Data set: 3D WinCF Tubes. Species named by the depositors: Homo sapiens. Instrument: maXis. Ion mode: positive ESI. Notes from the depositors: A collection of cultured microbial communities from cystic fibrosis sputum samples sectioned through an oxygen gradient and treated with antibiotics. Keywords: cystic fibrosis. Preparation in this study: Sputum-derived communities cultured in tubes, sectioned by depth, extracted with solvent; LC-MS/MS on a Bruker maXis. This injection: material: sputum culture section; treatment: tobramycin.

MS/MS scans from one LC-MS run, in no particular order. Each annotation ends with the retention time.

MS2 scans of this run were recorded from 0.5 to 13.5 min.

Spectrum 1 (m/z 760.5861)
>50% at m/z 184.073.
<15% at m/z 98.981	104.106 [C5H14NO+]	124.997	179.985	185.075	185.112	388.203	410.973	428.933	457.108	458.852	459.138	463.946	484.853	556.903	577.519 [C37H69O4+ (C5H14NO4P lost)]	617.514 [C39H69O5+ (C3H14NO3P lost)]	619.536	661.595	686.698	758.562.
PC 34:1, C42H82NO8P, [M+H]+; phosphatidylcholine by its class-specific fragments. Retention 13.53 min.

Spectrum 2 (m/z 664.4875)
>50% at m/z 523.470 [C33H63O4+ (C2H8NO4P lost)].
15-50% at m/z 87.045 [C4H7O2+]	95.083	97.099	109.103	123.117 [C9H15+]	125.095 [C8H13O+]	175.146	265.269	495.263	502.494 [C34H64NO+ (CH7O7P lost)]	520.496	520.536	522.520 [C34H68NO2+ (CH3O6P lost)]	524.484	525.475	661.468.
<15% at m/z 280.258	294.157	340.291	496.272	662.475.
Level 3: PE 30:0 | C35H70NO8P | [M+H]+. Retention 9.36 min.

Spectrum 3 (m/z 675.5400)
>50% at m/z 184.074.
15-50% at m/z 538.525.
<15% at m/z 86.096 [C5H12N+]	91.025	115.961	124.997 [C4HN2O3+]	186.084	192.939	209.194	241.249	263.233 [C13H31N2O3+]	326.840	336.812	346.316	392.763	473.301	476.741	492.728	528.313	536.499 [C34H66NO3+ (C3H10NO3P lost)]	543.734	561.467.
[M+H]+ of SM 32:1;O2, C37H75N2O6P (rule-based lipid annotation). Only the total of carbons and double bonds is known. Retention 13.37 min.

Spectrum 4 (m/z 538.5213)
>50% at m/z 264.269 [C18H34N+].
15-50% at m/z 265.272	282.281.
<15% at m/z 252.268 [C17H34N+]	253.272	256.265	283.283	299.310.
[M+H]+ of Cer 18:1;O2/16:0, C34H67NO3 (rule-based lipid annotation). Retention 12.54 min.

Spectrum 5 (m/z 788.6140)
>50% at m/z 184.073.
<15% at m/z 98.985 [H4O4P+]	100.089	113.866	123.091	145.102 [C11H13+]	164.001	185.081 [C9H13O4+]	186.815	209.082	211.111	338.906	342.318	441.231	599.492	605.531	628.550	649.520 [C36H74O7P+ (C8H13NO lost)]	693.493	784.587	785.565	786.578.
phosphatidylcholine; PC 36:1; C44H86NO8P; [M+H]+. Retention 11.71 min.

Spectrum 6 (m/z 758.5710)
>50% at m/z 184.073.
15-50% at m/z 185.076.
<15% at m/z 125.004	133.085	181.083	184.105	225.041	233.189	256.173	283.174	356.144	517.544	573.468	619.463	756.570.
Fragments are those of a phosphatidylcholine. Mass fits PC 34:2, C42H80NO8P, as [M+H]+. Retention 12.07 min.

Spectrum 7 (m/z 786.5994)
>50% at m/z 184.074.
15-50% at m/z 185.077.
<15% at m/z 124.083	146.980	164.003	185.106	186.080	246.230	334.314	339.286 [C21H39O3+]	391.303	499.942	522.344	564.968	599.497	649.504	666.465	743.279	783.555	783.570	784.582	784.687.
Ion formula C44H85NO8P+; adduct and structure open. Class: Glycerophospholipids. Retention 11.74 min.

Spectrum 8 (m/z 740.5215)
>50% at m/z 184.073	599.503 [C39H67O4+ (C2H8NO4P lost)]	603.538.
15-50% at m/z 164.009 [C4H7NO4P+]	600.506.
<15% at m/z 89.063	121.101 [C9H13+]	185.070	185.112	203.183	236.185 [C11H26NO4+]	239.241	249.093	313.270 [C19H37O3+]	314.279	364.183	542.485	563.378	601.517 [C39H69O4+ (C2H6NO4P lost)]	667.487	683.495 [C39H72O7P+ (C2H3NO lost)]	697.479 [C39H70O8P+ (C2H5N lost)].
Ion formula C41H75NO8P+; adduct and structure open. Class: Glycerophospholipids. Retention 10.04 min.
